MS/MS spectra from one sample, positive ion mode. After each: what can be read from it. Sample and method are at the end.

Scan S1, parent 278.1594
strong (>30%): 86.0965 [C5H12N+ (loss of C7H12O6)] 214.1437 [C11H20NO3+ (loss of CH2O2 + H2O)] 242.1386 [C12H20NO4+ (loss of 2 H2O)] 260.1490 [C12H22NO5+ (loss of H2O)]
medium (5-30%): 70.0654 [C4H8N+] 87.0315 88.0393 [C3H6NO2+ (loss of C9H18O4)] 98.0964 [C6H12N+ (loss of C6H12O6)] 116.0706 [C5H10NO2+ (loss of C7H14O4)] 128.1070 [C7H14NO+ (loss of C5H10O5)] 132.1019 [C6H14NO2+ (loss of C6H10O4)] 136.0756 [C8H10NO+ (loss of C4H14O5)] 140.1069 [C8H14NO+ (loss of C4H10O5)] 144.1019 [C7H14NO2+ (loss of C5H10O4)] 145.0733 163.0277 196.1331 [C11H18NO2+ (loss of CH6O4)] 207.0540 215.1424 224.1280 [C12H18NO3+ (loss of 3 H2O)] 232.1544 [C11H22NO4+ (loss of CH2O2)] 233.0696 243.1419 251.0800 261.1521
weak (<5%): 74.0603 [C3H8NO+] 84.0444 84.0808 85.0284 [C4H5O2+ (loss of C8H19NO4)] 120.0808 129.0546 132.0655 156.1021 178.1227 [C11H16NO+ (loss of CH8O5)] 186.1125 189.0435
-> Ion C12H24NO6+, likely [M+H]+ of C12H23NO6; structure open. Estimated probability 0.96. Retention time: 27 s.

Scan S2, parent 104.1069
strong (>30%): 104.1068 [C5H14NO+ (precursor)]
medium (5-30%): 60.0811 [C3H10N+ (loss of C2H4O)] 86.0964 [C5H12N+ (loss of H2O)] 87.0440
weak (<5%): 58.0655 [C3H8N+ (loss of C2H6O)] 69.0337 69.0701 [C5H9+ (loss of H2O + NH3)] 76.0263 86.0600 87.0996
-> Ion formula C5H14NO+; adduct and structure open. Estimated probability 1.00. Retention time: 17 s.

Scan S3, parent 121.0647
strong (>30%): 93.0699 [C7H9+ (loss of CO)] 103.0542 [C8H7+ (loss of H2O)] 121.0647 [C8H9O+ (precursor)]
medium (5-30%): 91.0542 [C7H7+ (loss of CH2O)] 95.0491 [C6H7O+ (loss of C2H2)]
weak (<5%): 74.0603 94.0732 104.0575 105.0446
-> Ion formula C8H9O+; adduct and structure open. Estimated probability 1.00. Retention time: 17 s.

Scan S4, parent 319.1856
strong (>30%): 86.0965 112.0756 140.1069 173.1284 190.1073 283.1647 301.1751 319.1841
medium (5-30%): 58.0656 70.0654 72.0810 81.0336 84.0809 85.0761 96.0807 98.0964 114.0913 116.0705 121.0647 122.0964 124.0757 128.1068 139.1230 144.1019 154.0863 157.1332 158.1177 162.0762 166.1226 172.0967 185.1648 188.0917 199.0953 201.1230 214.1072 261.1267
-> Not annotated. Retention time: 26 s.

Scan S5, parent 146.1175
strong (>30%): 60.0812 [C3H10N+ (loss of C4H6O2)] 87.0441 [C4H7O2+ (loss of C3H9N)] 146.1175 [C7H16NO2+ (precursor)]
medium (5-30%): 84.0808 [C5H10N+ (loss of C2H6O2)] 86.0965 [C5H12N+ (loss of C2H4O2)] 128.1069 [C7H14NO+ (loss of H2O)]
-> Ion formula C7H16NO2+; adduct and structure open. Estimated probability 1.00. Retention time: 16 s.

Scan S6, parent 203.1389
strong (>30%): 86.0965 [C5H12N+ (loss of C4H7NO3)]
medium (5-30%): 84.0809 [C5H10N+ (loss of C4H9NO3)] 132.1019 [C6H14NO2+ (loss of C3H5NO)] 156.1383
weak (<5%): 69.0338 [C4H5O+ (loss of C5H14N2O2)] 69.0702 [C5H9+ (loss of C4H10N2O3)] 129.1022 130.0862 [C6H12NO2+ (loss of C3H7NO)] 147.1128
-> Ion C9H19N2O3+, likely [M+H]+ of C9H18N2O3; structure open. Class: Carboxylic acids and derivatives. Estimated probability 0.94. Retention time: 23 s.
Chance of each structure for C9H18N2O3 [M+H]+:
- 0.23 Ala-Ile, CCC(C)C(NC(=O)C(C)N)C(=O)O
- 0.04 Ala-Leu, CC(C)CC(NC(=O)C(C)N)C(=O)O
- 0.73 not listed

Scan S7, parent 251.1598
strong (>30%): 72.0810 [C4H10N+ (loss of C6H13NO5)] 198.1124 [C10H16NO3+ (loss of 2 H2O + NH3)] 216.1231 [C10H18NO4+ (loss of H2O + NH3)] 251.1599 [C10H23N2O5+ (precursor)]
medium (5-30%): 70.0654 [C4H8N+ (loss of C6H15NO5)] 84.0808 [C5H10N+ (loss of C5H13NO5)] 85.0841 86.0965 [C5H12N+ (loss of C5H11NO5)] 175.0451 215.1390 [C10H19N2O3+ (loss of 2 H2O)] 233.1494 [C10H21N2O4+ (loss of H2O)] 234.1333 [C10H20NO5+ (loss of NH3)]
weak (<5%): 87.0998 89.1073 [C4H13N2+ (loss of C6H10O5)] 104.1069 154.0861 232.1178
-> Ion C10H23N2O5+, likely [M+H]+ of C10H22N2O5; structure open. Estimated probability 0.97. Retention time: 16 s.
Chance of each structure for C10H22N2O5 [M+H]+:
- 0.05 NCCCCNCC(=O)C(O)C(O)C(O)CO (in silico)
- 0.04 NCCCCNC1C(O)OC(CO)C(O)C1O (in silico)
- 0.04 NCCCCNCC1(O)OC(CO)C(O)C1O (in silico)
- 0.03 NCCCCNC(C=O)C(O)C(O)C(O)CO (in silico)
- 0.84 not listed

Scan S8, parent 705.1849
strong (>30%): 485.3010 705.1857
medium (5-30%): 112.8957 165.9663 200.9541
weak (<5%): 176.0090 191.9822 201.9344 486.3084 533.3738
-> Not annotated. Retention time: 18 s.

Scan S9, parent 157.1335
strong (>30%): 86.0839 96.0807 [C6H10N+ (loss of C2H7NO)] 139.1229 [C8H15N2+ (loss of H2O)] 140.1069 [C8H14NO+ (loss of NH3)] 157.1335 [C8H17N2O+ (precursor)]
medium (5-30%): 58.0656 [C3H8N+ (loss of C5H9NO)] 70.0654 [C4H8N+ (loss of C4H9NO)] 71.0494 [C4H7O+ (loss of C4H10N2)] 72.0810 [C4H10N+ (loss of C4H7NO)] 84.0808 [C5H10N+ (loss of C3H7NO)] 85.0761 [C4H9N2+ (loss of C4H8O)] 86.0601 [C4H8NO+ (loss of C4H9N)] 88.0757 [C4H10NO+ (loss of C4H7N)] 97.0760 [C5H9N2+ (loss of C3H8O)] 98.0601 [C5H8NO+ (loss of C3H9N)] 98.0964 [C6H12N+ (loss of C2H5NO)] 112.0756 [C6H10NO+ (loss of C2H7N)] 114.0913 [C6H12NO+ (loss of C2H5N)] 122.0964 [C8H12N+ (loss of H2O + NH3)] 124.0995 137.1073 141.1104
weak (<5%): 82.0652 95.0855 100.0756 110.0713 112.1119 [C7H14N+ (loss of CH3NO)] 123.0804
-> Ion formula C8H17N2O+; adduct and structure open. Estimated probability 0.99. Retention time: 24 s.

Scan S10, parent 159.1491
strong (>30%): 86.0964 [C5H12N+ (piece *CCCCCN)] 142.1226 [C8H16NO+ (loss of NH3)] 159.1492 [C8H19N2O+ (precursor)]
medium (5-30%): 72.0810 [C4H10N+ (piece *CCCCN)] 84.0808 [C5H10N+ (loss of C3H9NO)] 86.0601 [C4H8NO+ (piece *CNC(=O)CC)] 100.0756 [C5H10NO+ (piece *CCNC(=O)CC)] 101.0597 114.0913 [C6H12NO+ (loss of C2H7N)] 131.0552
weak (<5%): 57.0339 [C3H5O+ (loss of C5H14N2)] 69.0702 [C5H9+ (loss of C3H10N2O)] 70.0654 [C4H8N+ (loss of C4H11NO)] 74.0602 [C3H8NO+ (loss of C5H11N)] 87.0996 103.1229 [C5H15N2+ (piece *NCCCCCN)] 130.0861 149.0659
-> Level 2: C3:0 Cadaverine | C8H18N2O | [M+H]+ | CCC(=O)NCCCCCN. Retention time: 23 s.

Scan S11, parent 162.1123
strong (>30%): 56.0499 [C3H6N+ (loss of C4H10O3)] 58.0656 [C3H8N+ (loss of C4H8O3)] 74.0602 [C3H8NO+ (loss of C4H8O2)] 102.0549 [C4H8NO2+ (loss of C3H8O)] 116.1069 [C6H14NO+ (loss of CH2O2)]
medium (5-30%): 72.0810 [C4H10N+ (loss of C3H6O3)] 74.0239 [C2H4NO2+ (loss of C5H12O)] 84.0444 [C4H6NO+ (loss of C3H10O2)] 85.0284 [C4H5O2+ (loss of C3H11NO)] 144.1019 [C7H14NO2+ (loss of H2O)] 162.1125 [C7H16NO3+ (precursor)]
weak (<5%): 116.0706
-> Ion formula C7H16NO3+; adduct and structure open. Estimated probability 1.00. Retention time: 25 s.

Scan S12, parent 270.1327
strong (>30%): 121.0647 [C8H9O+ (loss of C5H11NO4)] 252.1227 [C13H18NO4+ (loss of H2O)]
medium (5-30%): 110.0712 126.0913 [C7H12NO+ (loss of C6H8O4)] 132.0655 [C5H10NO3+ (loss of C8H10O2)] 156.0768 253.1265 270.1315 [C13H20NO5+ (precursor)]
weak (<5%): 70.0654 84.0808 85.0284 86.0965 [C5H12N+ (loss of C8H8O5)] 122.0680
-> Ion formula C13H20NO5+; adduct and structure open. Estimated probability 1.00. Retention time: 25 s.

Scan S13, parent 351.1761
strong (>30%): 267.1335 [C13H19N2O4+ (loss of CH8O4)] 315.1542 [C14H23N2O6+ (loss of 2 H2O)]
medium (5-30%): 72.0810 [C4H10N+] 86.0964 [C5H12N+] 150.0913 [C9H12NO+] 164.1069 [C10H14NO+ (loss of C4H13NO7)] 168.0655 [C8H10NO3+ (loss of C6H17NO5)] 189.1232 [C8H17N2O3+ (loss of C6H10O5)] 198.1122 [C10H16NO3+ (loss of C4H11NO5)] 216.1230 [C10H18NO4+ (loss of C4H9NO4)] 268.1364 297.1436 [C14H21N2O5+ (loss of 3 H2O)] 333.1652 [C14H25N2O7+ (loss of H2O)]
weak (<5%): 122.0599 154.0499 [C7H8NO3+ (loss of C7H19NO5)] 154.0861 [C8H12NO2+ (loss of C6H15NO6)] 180.1018 [C10H14NO2+ (loss of C4H13NO6)] 182.1174 [C10H16NO2+ (loss of C4H11NO6)] 221.1284 [C12H17N2O2+ (loss of C2H10O6)] 230.1384 249.1232
-> Ion C14H27N2O8+, likely [M+H]+ of C14H26N2O8; structure open. Estimated probability 0.97. Retention time: 22 s.

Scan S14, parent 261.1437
strong (>30%): 86.0965 [C5H12N+ (loss of C6H9NO5)]
medium (5-30%): 84.0445 [C4H6NO+ (loss of C7H15NO4)] 84.0809 [C5H10N+ (loss of C6H11NO5)] 85.0285 [C4H5O2+ (loss of C7H16N2O3)] 128.1069 129.1021 [C6H13N2O+ (loss of C5H8O4)] 130.0498 [C5H8NO3+ (loss of C6H13NO2)] 132.1018 144.1019 147.1127 [C6H15N2O2+ (loss of C5H6O3)] 148.0603 [C5H10NO4+ (loss of C6H11NO)] 197.1283 243.1329 [C11H19N2O4+ (loss of H2O)] 261.1436 [C11H21N2O5+ (precursor)]
weak (<5%): 87.0997 102.0549 [C4H8NO2+ (loss of C7H13NO3)] 130.0862 [C6H12NO2+ (loss of C5H9NO3)] 143.1175 [C7H15N2O+ (loss of C4H6O4)] 147.0764 [C5H11N2O3+ (loss of C6H10O2)]
-> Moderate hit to Leu-Glu, CC(C)CC(N)C(=O)NC(CCC(=O)O)C(=O)O; C11H20N2O5 as [M+H]+. The formula is firmer than the structure. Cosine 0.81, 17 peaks. Retention time: 25 s.

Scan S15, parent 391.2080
strong (>30%): 86.0965 [C5H12N+] 116.0705 [C5H10NO2+] 230.1386 [C11H20NO4+ (loss of C6H11NO4)] 307.1644 [C16H23N2O4+ (loss of CH8O4)] 355.1864 [C17H27N2O6+ (loss of 2 H2O)]
medium (5-30%): 70.0654 [C4H8N+] 81.0336 [C5H5O+] 84.0808 [C5H10N+] 120.0807 [C8H10N+] 128.1069 [C7H14NO+] 129.1021 [C6H13N2O+] 130.0862 [C6H12NO2+] 130.1226 [C7H16NO+] 147.1128 [C6H15N2O2+] 149.0233 [C8H5O3+] 164.1070 [C10H14NO+] 166.0863 [C9H12NO2+] 170.0812 [C8H12NO3+] 194.0811 [C10H12NO3+ (loss of C7H19NO5)] 194.1174 [C11H16NO2+ (loss of C6H15NO6)] 203.0813 [C11H11N2O2+ (loss of C6H20O6)] 210.1124 [C11H16NO3+ (loss of C6H15NO5)] 212.1280 [C11H18NO3+ (loss of C6H13NO5)] 229.1545 [C11H21N2O3+ (loss of C6H10O5)] 242.1025 [C11H16NO5+ (loss of C6H15NO3)] 245.0919 308.1670 337.1754 [C17H25N2O5+ (loss of 3 H2O)] 356.1892 373.1969 [C17H29N2O7+ (loss of H2O)]
weak (<5%): 84.0444 [C4H6NO+] 85.0285 [C4H5O2+] 98.0964 [C6H12N+] 175.0862 [C10H11N2O+] 227.1024 [C10H15N2O4+ (loss of C7H16O4)] 231.1419
-> Ion C17H31N2O8+, likely [M+H]+ of C17H30N2O8; structure open. Estimated probability 0.95. Retention time: 32 s.
Chance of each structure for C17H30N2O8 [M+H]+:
- 0.15 CC(C)CC(NCC(=O)C(O)C(O)C(O)CO)C(=O)N1CCCC1C(=O)O (in silico)
- 0.85 not listed

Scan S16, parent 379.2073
strong (>30%): 72.0810 [C4H10N+] 150.0913 [C9H12NO+] 295.1645 [C15H23N2O4+ (loss of CH8O4)] 343.1864 [C16H27N2O6+ (loss of 2 H2O)]
medium (5-30%): 180.1018 [C10H14NO2+ (loss of C6H17NO6)] 182.1175 [C10H16NO2+ (loss of C6H15NO6)] 196.0967 [C10H14NO3+ (loss of C6H17NO5)] 198.1123 [C10H16NO3+ (loss of C6H15NO5)] 216.1231 [C10H18NO4+ (loss of C6H13NO4)] 217.1546 [C10H21N2O3+ (loss of C6H10O5)] 249.1595 [C14H21N2O2+ (loss of C2H10O6)] 296.1679 325.1753 [C16H25N2O5+ (loss of 3 H2O)] 361.1970 [C16H29N2O7+ (loss of H2O)]
weak (<5%): 114.0913 118.0861 154.0861 164.1071 244.1177 307.1642
-> Ion C16H31N2O8+, likely [M+H]+ of C16H30N2O8; structure open. Estimated probability 0.99. Retention time: 25 s.
Chance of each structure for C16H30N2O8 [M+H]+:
- 0.12 CC(C)C(NC(=O)C(NCC(=O)C(O)C(O)C(O)CO)C(C)C)C(=O)O (in silico)
- 0.04 CC(C)C(NC(=O)C(NCC1(O)OC(CO)C(O)C1O)C(C)C)C(=O)O (in silico)
- 0.84 not listed

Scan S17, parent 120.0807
strong (>30%): 103.0542 [C8H7+ (loss of NH3)] 120.0807 [C8H10N+ (precursor)]
medium (5-30%): 91.0542 [C7H7+ (loss of CH3N)] 93.0699 [C7H9+ (loss of HCN)] 95.0491
weak (<5%): 104.0574
-> Ion formula C8H10N+; adduct and structure open. Estimated probability 1.00. Retention time: 27 s.

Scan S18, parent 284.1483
strong (>30%): 121.0648 [C8H9O+ (loss of C6H13NO4)] 266.1383 [C14H20NO4+ (loss of H2O)]
medium (5-30%): 146.0811 [C6H12NO3+ (loss of C8H10O2)] 150.0914 [C9H12NO+ (loss of C5H10O4)] 267.1417 284.1491 [C14H22NO5+ (precursor)]
weak (<5%): 70.0654 122.0680
-> Ion C14H22NO5+, likely [M+H]+ of C14H21NO5; structure open. Estimated probability 0.90. Retention time: 28 s.

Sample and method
Organism or sample type: Homo sapiens
Instrument: Q Exactive
Study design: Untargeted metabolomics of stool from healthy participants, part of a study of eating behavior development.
Material: stool
Extract: ethanol-water (9:1)
Method: C18 RP-UHPLC, Q Exactive, positive mode
Clinical group: healthy
Study: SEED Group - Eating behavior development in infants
